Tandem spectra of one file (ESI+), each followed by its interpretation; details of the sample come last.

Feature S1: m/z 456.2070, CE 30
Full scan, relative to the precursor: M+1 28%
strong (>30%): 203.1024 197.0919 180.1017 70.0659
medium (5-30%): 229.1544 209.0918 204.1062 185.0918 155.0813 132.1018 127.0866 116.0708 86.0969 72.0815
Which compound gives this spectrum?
Ion C19H30N5O8+, likely [M+H]+ of C19H29N5O8; structure open. Class: Polypeptides. (p = 0.95). Observed at 4.4 min.
Candidates for C19H29N5O8 [M+H]+, with the chance of each: 13% CC(=O)NCC(=O)N1CCCC1C(=O)NCC(=O)N1CCCC1C(=O)NC(CO)C(=O)O (in silico); 87% other
Fragment ions: m/z 229.1544 C11H21N2O3+; m/z 209.0918 C10H13N2O3+; m/z 203.1024 C8H15N2O4+; m/z 197.0919 C9H13N2O3+; m/z 185.0918 C8H13N2O3+; m/z 180.1017 C10H14NO2+; m/z 155.0813 C7H11N2O2+; m/z 132.1018 C6H14NO2+; m/z 127.0866 C6H11N2O+; m/z 116.0708 C5H10NO2+; m/z 86.0969 C5H12N+; m/z 72.0815 C4H10N+; m/z 70.0659 C4H8N+

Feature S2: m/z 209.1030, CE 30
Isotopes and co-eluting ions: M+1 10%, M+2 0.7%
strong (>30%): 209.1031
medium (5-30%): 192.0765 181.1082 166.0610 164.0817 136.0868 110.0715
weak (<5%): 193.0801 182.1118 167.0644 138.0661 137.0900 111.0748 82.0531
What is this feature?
Composition C9H13N4O2+; not identified further. Class: Carboxylic acids and derivatives. (p = 1.00). Observed at 4.4 min.
Fragment ions: m/z 209.1031 C9H13N4O2+ (precursor); m/z 192.0765 C9H10N3O2+; m/z 181.1082 C8H13N4O+; m/z 166.0610 C7H8N3O2+; m/z 164.0817 C8H10N3O+; m/z 138.0661 C6H8N3O+; m/z 136.0868 C7H10N3+; m/z 110.0715 C5H8N3+

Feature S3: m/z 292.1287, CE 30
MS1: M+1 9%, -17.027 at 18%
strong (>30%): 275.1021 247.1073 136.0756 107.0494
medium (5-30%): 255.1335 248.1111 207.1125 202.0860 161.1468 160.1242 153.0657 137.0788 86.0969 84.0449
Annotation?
Ion C14H18N3O4+, likely [M+H]+ of C14H17N3O4; structure open. (p = 0.80). Observed at 4.3 min.
Candidates for C14H17N3O4 [M+H]+, with the chance of each: 16% NC(=O)CCC1NC(=O)C(Cc2ccc(O)cc2)NC1=O (in silico); 84% other
Fragment ions: m/z 275.1021 C14H15N2O4+; m/z 247.1073 C13H15N2O3+; m/z 207.1125 C11H15N2O2+; m/z 202.0860 C12H12NO2+; m/z 153.0657 C7H9N2O2+; m/z 136.0756 C8H10NO+; m/z 107.0494 C7H7O+; m/z 86.0969 C5H12N+; m/z 84.0449 C4H6NO+

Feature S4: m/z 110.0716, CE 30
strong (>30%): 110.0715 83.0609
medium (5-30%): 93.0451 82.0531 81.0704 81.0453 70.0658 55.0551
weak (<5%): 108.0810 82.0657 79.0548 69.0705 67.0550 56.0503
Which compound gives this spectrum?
Composition C5H8N3+; not identified further. May be an in-source fragment. (p = 1.00). Observed at 4.4 min.
Fragment ions: m/z 110.0715 C5H8N3+ (precursor); m/z 93.0451 C5H5N2+; m/z 83.0609 C4H7N2+; m/z 81.0453 C4H5N2+; m/z 70.0658 C4H8N+; m/z 56.0503 C3H6N+; m/z 55.0551 C4H7+

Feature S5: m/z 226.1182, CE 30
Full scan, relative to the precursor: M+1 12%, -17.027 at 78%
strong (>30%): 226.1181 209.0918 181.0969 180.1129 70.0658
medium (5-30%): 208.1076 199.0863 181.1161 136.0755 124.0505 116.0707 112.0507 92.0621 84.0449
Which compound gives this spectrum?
Ion C10H16N3O3+, likely [M+H]+ of C10H15N3O3; structure open. Class: Carboxylic acids and derivatives. (p = 0.86). Observed at 4.3 min.
Fragment ions: m/z 226.1181 C10H16N3O3+ (precursor); m/z 209.0918 C10H13N2O3+; m/z 208.1076 C10H14N3O2+; m/z 181.0969 C9H13N2O2+; m/z 180.1129 C9H14N3O+; m/z 136.0755 C8H10NO+; m/z 124.0505 C5H6N3O+; m/z 116.0707 C5H10NO2+; m/z 112.0507 C4H6N3O+; m/z 92.0621 C7H8+•; m/z 84.0449 C4H6NO+; m/z 70.0658 C4H8N+

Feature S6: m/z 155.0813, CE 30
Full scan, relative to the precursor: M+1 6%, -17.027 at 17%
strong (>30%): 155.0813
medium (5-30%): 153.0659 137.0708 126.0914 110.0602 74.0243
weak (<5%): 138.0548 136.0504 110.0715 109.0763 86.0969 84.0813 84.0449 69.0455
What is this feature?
Composition C7H11N2O2+; not identified further. (p = 1.00). Observed at 4.3 min.
Fragment ions: m/z 155.0813 C7H11N2O2+ (precursor); m/z 138.0548 C7H8NO2+; m/z 137.0708 C7H9N2O+; m/z 110.0602 C6H8NO+; m/z 109.0763 C6H9N2+; m/z 84.0813 C5H10N+; m/z 84.0449 C4H6NO+; m/z 74.0243 C2H4NO2+; m/z 69.0455 C3H5N2+

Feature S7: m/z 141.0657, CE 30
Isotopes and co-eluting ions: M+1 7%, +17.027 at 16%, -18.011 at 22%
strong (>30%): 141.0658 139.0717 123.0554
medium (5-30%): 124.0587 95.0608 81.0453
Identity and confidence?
Composition C6H9N2O2+; not identified further. This ion alone may not settle the call. (p = 0.98). Observed at 4.4 min.
Fragment ions: m/z 141.0658 C6H9N2O2+ (precursor); m/z 123.0554 C6H7N2O+; m/z 95.0608 C5H7N2+; m/z 81.0453 C4H5N2+

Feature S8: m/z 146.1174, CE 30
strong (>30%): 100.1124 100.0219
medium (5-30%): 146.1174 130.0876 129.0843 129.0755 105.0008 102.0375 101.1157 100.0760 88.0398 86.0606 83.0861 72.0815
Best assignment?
Composition C7H16NO2+; not identified further. Class: Carboxylic acids and derivatives. (p = 1.00). Observed at 4.6 min.
Candidates for C7H15NO2 [M+H]+, with the chance of each: 20% 2-Aminoheptanoic acid, CCCCCC(N)C(=O)O; 6% CC(C)CC(C)(N)C(=O)O; 5% N-Methyl-leucine, CNC(CC(C)C)C(=O)O; 69% other
Fragment ions: m/z 146.1174 C7H16NO2+ (precursor); m/z 100.1124 C6H14N+; m/z 100.0760 C5H10NO+; m/z 88.0398 C3H6NO2+; m/z 86.0606 C4H8NO+; m/z 83.0861 C6H11+; m/z 72.0815 C4H10N+

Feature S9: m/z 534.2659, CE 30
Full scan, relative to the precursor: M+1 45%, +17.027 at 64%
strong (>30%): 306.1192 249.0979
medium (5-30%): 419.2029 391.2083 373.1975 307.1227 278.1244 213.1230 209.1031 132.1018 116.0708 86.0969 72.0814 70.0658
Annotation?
Ion C24H36N7O7+, likely [M+H]+ of C24H35N7O7; structure open. Class: Polypeptides. (p = 0.95). Observed at 4.4 min.
Fragment ions: m/z 419.2029 C19H27N6O5+; m/z 391.2083 C18H27N6O4+; m/z 306.1192 C13H16N5O4+; m/z 213.1230 C10H17N2O3+; m/z 132.1018 C6H14NO2+; m/z 116.0708 C5H10NO2+; m/z 86.0969 C5H12N+; m/z 72.0814 C4H10N+; m/z 70.0658 C4H8N+

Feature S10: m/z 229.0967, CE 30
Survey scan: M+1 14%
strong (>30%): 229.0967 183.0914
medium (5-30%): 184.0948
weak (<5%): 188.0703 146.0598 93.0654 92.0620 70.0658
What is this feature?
Best ion formula, uncertain: C13H13N2O2+. (p = 0.76). Observed at 4.6 min.
Candidates for C13H12N2O2 [M+H]+, with the chance of each: 32% CC1=NC(C(=O)O)Cc2c1[nH]c1ccccc21; 68% other
Fragment ions: m/z 229.0967 C13H13N2O2+ (precursor); m/z 188.0703 C11H10NO2+; m/z 183.0914 C12H11N2+

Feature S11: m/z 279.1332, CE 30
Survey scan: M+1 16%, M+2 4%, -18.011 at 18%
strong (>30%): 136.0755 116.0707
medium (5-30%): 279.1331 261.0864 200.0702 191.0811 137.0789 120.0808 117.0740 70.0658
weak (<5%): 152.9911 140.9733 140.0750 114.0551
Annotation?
[M+H]+ of tyrosyl-proline (C14H18N2O4); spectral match. NC(Cc1ccc(O)cc1)C(=O)N1CCCC1C(=O)O. Class: Organic acids and derivatives > Carboxylic acids and derivatives. Observed at 4.3 min.
Fragment ions: m/z 279.1331 C14H19N2O4+ (precursor); m/z 136.0755 C8H10NO+ tyrosine immonium; m/z 120.0808 C8H10N+ phenylalanine immonium; m/z 116.0707 C5H10NO2+ (piece *N1CCCC1C(=O)O); m/z 114.0551 C5H8NO2+ (piece *N1CCCC1C(=O)O); m/z 70.0658 C4H8N+ pyrrolinium (proline/pyrrolidine immonium)

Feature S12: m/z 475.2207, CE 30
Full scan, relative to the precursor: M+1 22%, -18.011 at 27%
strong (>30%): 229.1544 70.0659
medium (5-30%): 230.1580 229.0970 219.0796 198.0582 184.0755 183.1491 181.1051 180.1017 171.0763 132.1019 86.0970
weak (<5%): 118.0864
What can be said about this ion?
Composition C20H35N4O7S+; not identified further. (p = 1.00). Observed at 4.3 min.
Fragment ions: m/z 229.1544 C11H21N2O3+; m/z 219.0796 C8H15N2O3S+; m/z 198.0582 C9H12NO2S+; m/z 183.1491 C10H19N2O+; m/z 181.1051 C11H17S+; m/z 180.1017 C10H14NO2+; m/z 171.0763 C7H11N2O3+; m/z 132.1019 C6H14NO2+; m/z 118.0864 C5H12NO2+; m/z 86.0970 C5H12N+; m/z 70.0659 C4H8N+

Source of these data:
Source: Mus musculus gut microbiota
Mass spectrometer: Thermo Q Exactive Orbitrap
Method: HILIC positive mode
Time: 24 h
Dose: 4 g/L
Material: culture medium of fecal microbiota
Treatment: 13C-inulin
Run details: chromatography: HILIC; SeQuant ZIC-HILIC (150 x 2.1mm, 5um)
Data set: Analysis of metabolites in gut microbioal culture media and microbial cells
